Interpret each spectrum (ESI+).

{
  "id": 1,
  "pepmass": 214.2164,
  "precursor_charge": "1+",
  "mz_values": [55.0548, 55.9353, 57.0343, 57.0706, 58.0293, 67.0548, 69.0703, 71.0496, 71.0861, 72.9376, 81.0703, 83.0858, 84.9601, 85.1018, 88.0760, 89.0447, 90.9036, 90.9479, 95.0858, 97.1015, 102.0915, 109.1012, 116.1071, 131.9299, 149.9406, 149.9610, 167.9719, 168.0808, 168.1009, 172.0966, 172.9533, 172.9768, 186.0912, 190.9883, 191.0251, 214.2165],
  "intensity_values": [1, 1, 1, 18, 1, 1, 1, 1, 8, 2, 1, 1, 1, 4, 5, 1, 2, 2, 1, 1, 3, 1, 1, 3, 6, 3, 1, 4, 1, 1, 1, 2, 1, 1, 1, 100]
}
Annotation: Likely formula C13H27NO ([M+H]+, ion C13H28NO+). tR 3.3 min.
Peak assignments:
214.2165: C13H28NO+ precursor
116.1071: C6H14NO+ loss of C7H14
109.1012: C8H13+ loss of C5H15NO
102.0915: C5H12NO+ loss of C8H16
97.1015: C7H13+ loss of C6H15NO
95.0858: C7H11+ loss of C6H17NO
88.0760: C4H10NO+ loss of C9H18
85.1018: C6H13+ loss of C7H15NO
83.0858: C6H11+ loss of C7H17NO
81.0703: C6H9+ loss of C7H19NO
71.0861: C5H11+ loss of C8H17NO
71.0496: C4H7O+ loss of C9H21N
69.0703: C5H9+ loss of C8H19NO
67.0548: C5H7+ loss of C8H21NO
58.0293: C2H4NO+ loss of C11H24
57.0706: C4H9+ loss of C9H19NO
55.0548: C4H7+ loss of C9H21NO
Possible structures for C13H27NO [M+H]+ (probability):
N-methyldodecanamide, CCCCCCCCCCCC(=O)NC 0.26
Tridecanamide, CCCCCCCCCCCCC(N)=O 0.05
other 0.69

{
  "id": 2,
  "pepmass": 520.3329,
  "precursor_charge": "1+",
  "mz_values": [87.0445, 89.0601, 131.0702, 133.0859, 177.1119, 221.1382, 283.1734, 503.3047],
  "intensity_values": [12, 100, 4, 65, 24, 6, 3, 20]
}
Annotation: Level 2: undecaethylene glycol | C22H46O12 | [M+NH4]+ | OCCOCCOCCOCCOCCOCCOCCOCCOCCOCCOCCO No standard was run, so an isomer is possible. tR 3.4 min.
Peak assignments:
221.1382: C10H21O5+
177.1119: C8H17O4+
133.0859: C6H13O3+
131.0702: C6H11O3+
89.0601: C4H9O2+
87.0445: C4H7O2+

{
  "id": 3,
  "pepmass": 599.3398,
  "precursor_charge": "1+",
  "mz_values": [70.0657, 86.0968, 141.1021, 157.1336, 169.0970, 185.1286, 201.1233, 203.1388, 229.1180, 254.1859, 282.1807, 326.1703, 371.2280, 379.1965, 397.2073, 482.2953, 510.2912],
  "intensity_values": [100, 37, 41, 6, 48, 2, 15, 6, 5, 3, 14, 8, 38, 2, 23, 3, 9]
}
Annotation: Likely formula C27H46N6O9 ([M+H]+, ion C27H47N6O9+). tR 3.4 min.
Peak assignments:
510.2912: C24H40N5O7+ loss of C3H7NO2
397.2073: C18H29N4O6+
229.1180: C10H17N2O4+
203.1388: C9H19N2O3+
201.1233: C9H17N2O3+
169.0970: C8H13N2O2+
157.1336: C8H17N2O+
141.1021: C7H13N2O+
86.0968: C5H12N+
70.0657: C4H8N+

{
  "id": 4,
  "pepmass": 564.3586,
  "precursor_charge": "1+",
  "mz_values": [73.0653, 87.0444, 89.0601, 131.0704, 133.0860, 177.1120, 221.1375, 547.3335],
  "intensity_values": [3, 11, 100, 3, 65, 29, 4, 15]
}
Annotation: dodecaethylene glycol, C24H50O13, [M+NH4]+, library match (level 2). SMILES OCCOCCOCCOCCOCCOCCOCCOCCOCCOCCOCCOCCO. tR 3.5 min.
Peak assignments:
547.3335: C24H51O13+ loss of NH3
177.1120: C8H17O4+
133.0860: C6H13O3+
131.0704: C6H11O3+
89.0601: C4H9O2+
87.0444: C4H7O2+
73.0653: C4H9O+

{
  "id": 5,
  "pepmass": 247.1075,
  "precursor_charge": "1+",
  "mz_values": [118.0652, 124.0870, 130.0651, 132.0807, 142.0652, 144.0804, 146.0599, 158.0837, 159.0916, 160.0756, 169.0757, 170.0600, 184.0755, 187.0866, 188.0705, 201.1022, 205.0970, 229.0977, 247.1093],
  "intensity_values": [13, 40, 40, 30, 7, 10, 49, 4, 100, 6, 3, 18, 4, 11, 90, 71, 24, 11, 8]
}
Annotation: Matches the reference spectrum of N-Acetyltryptophan. Formula C13H14N2O3, ion [M+H]+, structure CC(=O)NC(Cc1c[nH]c2ccccc12)C(=O)O. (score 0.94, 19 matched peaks). tR 3.5 min.
Peak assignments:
247.1093: C13H15N2O3+ precursor
229.0977: C13H13N2O2+ loss of H2O
205.0970: C11H13N2O2+ loss of C2H2O
201.1022: C12H13N2O+ loss of CH2O2
188.0705: C11H10NO2+ loss of C2H5NO
187.0866: C11H11N2O+ loss of C2H4O2
184.0755: C12H10NO+ loss of CH5NO2
170.0600: C11H8NO+ loss of C2H7NO2
169.0757: C11H9N2+ loss of C2H6O3
160.0756: C10H10NO+ loss of C3H5NO2
159.0916: C10H11N2+ tryptophan immonium
146.0599: C9H8NO+ loss of C4H7NO2
144.0804: C10H10N+ loss of C3H5NO3
142.0652: C10H8N+ loss of C3H7NO3
132.0807: C9H10N+ loss of C4H5NO3
130.0651: C9H8N+ indolylmethyl (quinolinium)
118.0652: C8H8N+ loss of C5H7NO3

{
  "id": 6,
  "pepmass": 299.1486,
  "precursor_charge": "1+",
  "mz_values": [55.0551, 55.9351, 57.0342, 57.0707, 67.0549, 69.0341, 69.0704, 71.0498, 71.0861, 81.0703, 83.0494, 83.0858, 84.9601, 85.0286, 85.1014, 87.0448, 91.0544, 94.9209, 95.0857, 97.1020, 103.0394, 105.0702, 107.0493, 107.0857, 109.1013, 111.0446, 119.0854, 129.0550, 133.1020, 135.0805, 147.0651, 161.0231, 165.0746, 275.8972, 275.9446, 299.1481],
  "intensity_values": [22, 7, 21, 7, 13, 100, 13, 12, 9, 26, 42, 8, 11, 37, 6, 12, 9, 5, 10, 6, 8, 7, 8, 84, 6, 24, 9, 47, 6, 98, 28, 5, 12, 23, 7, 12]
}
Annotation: Likely formula C15H22O6 ([M+H]+, ion C15H23O6+). tR 3.6 min.
Peak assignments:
299.1481: C15H23O6+ precursor
161.0231: C9H5O3+ loss of C6H18O3
147.0651: C6H11O4+ loss of C9H12O2
135.0805: C9H11O+ loss of C6H12O5
133.1020: C10H13+ loss of C5H10O6
129.0550: C6H9O3+ loss of C9H14O3
119.0854: C9H11+ loss of C6H12O6
111.0446: C6H7O2+ loss of C9H16O4
109.1013: C8H13+ loss of C7H10O6
107.0857: C8H11+ loss of C7H12O6
107.0493: C7H7O+ loss of C8H16O5
105.0702: C8H9+ loss of C7H14O6
103.0394: C4H7O3+ loss of C11H16O3
97.1020: C7H13+
95.0857: C7H11+
91.0544: C7H7+
87.0448: C4H7O2+
85.1014: C6H13+
85.0286: C4H5O2+
83.0858: C6H11+
83.0494: C5H7O+
81.0703: C6H9+
71.0861: C5H11+
71.0498: C4H7O+
69.0704: C5H9+
69.0341: C4H5O+
67.0549: C5H7+
57.0707: C4H9+
57.0342: C3H5O+
55.0551: C4H7+
Possible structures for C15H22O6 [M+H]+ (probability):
Cc1ccc(C2OCC(O)C(C(O)C(O)CO)O2)cc1C 0.14
Cc1ccc(C2OC(CO)C(O)C(C(O)CO)O2)cc1C 0.11
Cc1ccc(C2OCC(O)C(C(O)C(O)CO)O2)c(C)c1 0.05
other 0.70

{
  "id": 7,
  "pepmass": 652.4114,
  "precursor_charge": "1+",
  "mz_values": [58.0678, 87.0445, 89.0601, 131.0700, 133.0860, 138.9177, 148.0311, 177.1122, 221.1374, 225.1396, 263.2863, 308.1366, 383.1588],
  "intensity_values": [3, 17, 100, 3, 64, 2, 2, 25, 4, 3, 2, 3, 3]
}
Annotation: Tentative: HO-PEG14-OH (C28H58O15, [M+NH4]+), OCCOCCOCCOCCOCCOCCOCCOCCOCCOCCOCCOCCOCCOCCO, or a close isomer. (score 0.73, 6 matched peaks). tR 3.7 min.
Peak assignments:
177.1122: C8H17O4+
133.0860: C6H13O3+
131.0700: C6H11O3+
89.0601: C4H9O2+
87.0445: C4H7O2+

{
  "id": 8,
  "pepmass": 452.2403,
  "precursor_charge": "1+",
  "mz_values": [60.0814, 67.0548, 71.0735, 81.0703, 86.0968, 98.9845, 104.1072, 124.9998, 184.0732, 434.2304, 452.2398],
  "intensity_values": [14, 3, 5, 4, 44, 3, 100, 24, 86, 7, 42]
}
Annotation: Likely formula C20H38NO8P ([M+H]+, ion C20H39NO8P+). tR 4.2 min.
Peak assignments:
452.2398: C20H39NO8P+ precursor
434.2304: C20H37NO7P+ loss of H2O
184.0732: C5H15NO4P+
124.9998: C2H6O4P+
104.1072: C5H14NO+
86.0968: C5H12N+
60.0814: C3H10N+

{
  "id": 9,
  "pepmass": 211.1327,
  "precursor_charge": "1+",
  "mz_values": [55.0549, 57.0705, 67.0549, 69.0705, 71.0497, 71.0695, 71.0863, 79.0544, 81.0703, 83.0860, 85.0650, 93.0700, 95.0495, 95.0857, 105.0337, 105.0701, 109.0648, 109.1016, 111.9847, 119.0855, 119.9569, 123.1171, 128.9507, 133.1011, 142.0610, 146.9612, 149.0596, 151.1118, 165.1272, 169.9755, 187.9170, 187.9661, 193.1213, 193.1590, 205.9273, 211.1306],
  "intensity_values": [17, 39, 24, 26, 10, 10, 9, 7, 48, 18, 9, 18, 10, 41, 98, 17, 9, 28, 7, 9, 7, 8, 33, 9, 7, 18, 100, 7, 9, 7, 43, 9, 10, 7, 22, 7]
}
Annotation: The ion is C12H19O3+. tR 4.2 min.
Peak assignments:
165.1272: C11H17O+ loss of CH2O2
151.1118: C10H15O+ loss of C2H4O2
149.0596: C9H9O2+ loss of C3H10O
133.1011: C10H13+ loss of C2H6O3
123.1171: C9H15+ loss of C3H4O3
119.0855: C9H11+ loss of C3H8O3
109.1016: C8H13+ loss of C4H6O3
109.0648: C7H9O+ loss of C5H10O2
105.0701: C8H9+ loss of C4H10O3
105.0337: C7H5O+ loss of C5H14O2
95.0857: C7H11+ loss of C5H8O3
95.0495: C6H7O+ loss of C6H12O2
93.0700: C7H9+ loss of C5H10O3
85.0650: C5H9O+ loss of C7H10O2
83.0860: C6H11+ loss of C6H8O3
81.0703: C6H9+ loss of C6H10O3
79.0544: C6H7+ loss of C6H12O3
71.0863: C5H11+ loss of C7H8O3
71.0497: C4H7O+ loss of C8H12O2
69.0705: C5H9+ loss of C7H10O3
67.0549: C5H7+ loss of C7H12O3
57.0705: C4H9+ loss of C8H10O3
55.0549: C4H7+ loss of C8H12O3

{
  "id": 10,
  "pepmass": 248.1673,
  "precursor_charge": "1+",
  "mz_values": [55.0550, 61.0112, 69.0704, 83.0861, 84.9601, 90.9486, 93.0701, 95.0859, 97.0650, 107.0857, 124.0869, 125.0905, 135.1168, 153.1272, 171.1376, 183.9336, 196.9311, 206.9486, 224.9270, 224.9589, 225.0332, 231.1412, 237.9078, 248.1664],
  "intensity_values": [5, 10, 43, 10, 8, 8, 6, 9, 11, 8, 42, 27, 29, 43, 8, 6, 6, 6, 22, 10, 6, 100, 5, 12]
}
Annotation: The ion is C12H26NO2S+. tR 4.5 min.
Peak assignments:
248.1664: C12H26NO2S+ precursor
231.1412: C12H23O2S+ loss of NH3
171.1376: C10H19O2+ loss of C2H7NS
153.1272: C10H17O+ loss of C2H9NOS
135.1168: C10H15+ loss of C2H11NO2S
107.0857: C8H11+ loss of C4H15NO2S
97.0650: C6H9O+ loss of C6H17NOS
95.0859: C7H11+ loss of C5H15NO2S
93.0701: C7H9+ loss of C5H17NO2S
83.0861: C6H11+ loss of C6H15NO2S
69.0704: C5H9+ loss of C7H17NO2S
61.0112: C2H5S+ loss of C10H21NO2
55.0550: C4H7+ loss of C8H19NO2S

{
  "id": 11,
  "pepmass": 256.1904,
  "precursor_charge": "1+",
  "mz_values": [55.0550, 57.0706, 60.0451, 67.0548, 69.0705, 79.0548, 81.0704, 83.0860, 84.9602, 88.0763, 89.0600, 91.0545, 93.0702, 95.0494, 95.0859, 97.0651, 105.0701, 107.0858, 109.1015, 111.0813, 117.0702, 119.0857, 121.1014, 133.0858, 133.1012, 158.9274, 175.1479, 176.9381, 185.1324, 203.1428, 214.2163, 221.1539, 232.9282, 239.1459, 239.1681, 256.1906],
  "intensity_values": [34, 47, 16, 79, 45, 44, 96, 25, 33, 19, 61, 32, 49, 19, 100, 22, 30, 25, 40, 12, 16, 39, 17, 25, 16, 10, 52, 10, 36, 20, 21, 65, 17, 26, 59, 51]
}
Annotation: The ion is C14H26NO3+. tR 4.5 min.
Peak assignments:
256.1906: C14H26NO3+ precursor
221.1539: C14H21O2+ loss of H2O + NH3
203.1428: C14H19O+ loss of 2 H2O + NH3
185.1324: C14H17+ loss of H9NO3
175.1479: C13H19+ loss of CH7NO3
133.1012: C10H13+ loss of C4H13NO3
121.1014: C9H13+ loss of C5H13NO3
119.0857: C9H11+ loss of C5H15NO3
117.0702: C9H9+ loss of C5H17NO3
111.0813: C7H11O+ loss of C7H15NO2
109.1015: C8H13+ loss of C6H13NO3
107.0858: C8H11+ loss of C6H15NO3
105.0701: C8H9+ loss of C6H17NO3
97.0651: C6H9O+ loss of C8H17NO2
95.0859: C7H11+ loss of C7H15NO3
95.0494: C6H7O+ loss of C8H19NO2
93.0702: C7H9+ loss of C7H17NO3
91.0545: C7H7+ loss of C7H19NO3
83.0860: C6H11+ loss of C8H15NO3
81.0704: C6H9+ loss of C8H17NO3
79.0548: C6H7+ loss of C8H19NO3
69.0705: C5H9+ loss of C9H17NO3
67.0548: C5H7+ loss of C9H19NO3
57.0706: C4H9+ loss of C10H17NO3
55.0550: C4H7+

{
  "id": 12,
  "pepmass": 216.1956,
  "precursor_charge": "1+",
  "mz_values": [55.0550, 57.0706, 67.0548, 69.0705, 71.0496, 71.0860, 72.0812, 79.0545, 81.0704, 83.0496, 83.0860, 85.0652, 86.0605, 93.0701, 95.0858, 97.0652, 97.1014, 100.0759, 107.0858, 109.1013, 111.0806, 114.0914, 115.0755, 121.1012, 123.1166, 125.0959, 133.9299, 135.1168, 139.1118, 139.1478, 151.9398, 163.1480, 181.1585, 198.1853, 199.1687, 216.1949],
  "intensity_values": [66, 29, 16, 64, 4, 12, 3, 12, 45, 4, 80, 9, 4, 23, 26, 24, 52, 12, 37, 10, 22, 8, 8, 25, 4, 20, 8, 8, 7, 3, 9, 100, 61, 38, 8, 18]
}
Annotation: The ion is C12H26NO2+. tR 4.6 min.
Peak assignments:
216.1949: C12H26NO2+ precursor
199.1687: C12H23O2+ loss of NH3
198.1853: C12H24NO+ loss of H2O
181.1585: C12H21O+ loss of H2O + NH3
163.1480: C12H19+ loss of 2 H2O + NH3
139.1118: C9H15O+ loss of C3H11NO
135.1168: C10H15+ loss of C2H11NO2
121.1012: C9H13+ loss of C3H13NO2
115.0755: C6H11O2+ loss of C6H15N
114.0914: C6H12NO+ loss of C6H14O
111.0806: C7H11O+ loss of C5H15NO
109.1013: C8H13+ loss of C4H13NO2
107.0858: C8H11+ loss of C4H15NO2
100.0759: C5H10NO+ loss of C7H16O
97.1014: C7H13+ loss of C5H13NO2
97.0652: C6H9O+ loss of C6H17NO
95.0858: C7H11+ loss of C5H15NO2
93.0701: C7H9+ loss of C5H17NO2
86.0605: C4H8NO+ loss of C8H18O
85.0652: C5H9O+ loss of C7H17NO
83.0860: C6H11+ loss of C6H15NO2
83.0496: C5H7O+ loss of C7H19NO
81.0704: C6H9+ loss of C6H17NO2
79.0545: C6H7+ loss of C6H19NO2
71.0860: C5H11+ loss of C7H15NO2
71.0496: C4H7O+ loss of C8H19NO
69.0705: C5H9+ loss of C7H17NO2
67.0548: C5H7+ loss of C7H19NO2
57.0706: C4H9+ loss of C8H17NO2
55.0550: C4H7+ loss of C8H19NO2

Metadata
Mass spectrometer: Q Exactive
Sample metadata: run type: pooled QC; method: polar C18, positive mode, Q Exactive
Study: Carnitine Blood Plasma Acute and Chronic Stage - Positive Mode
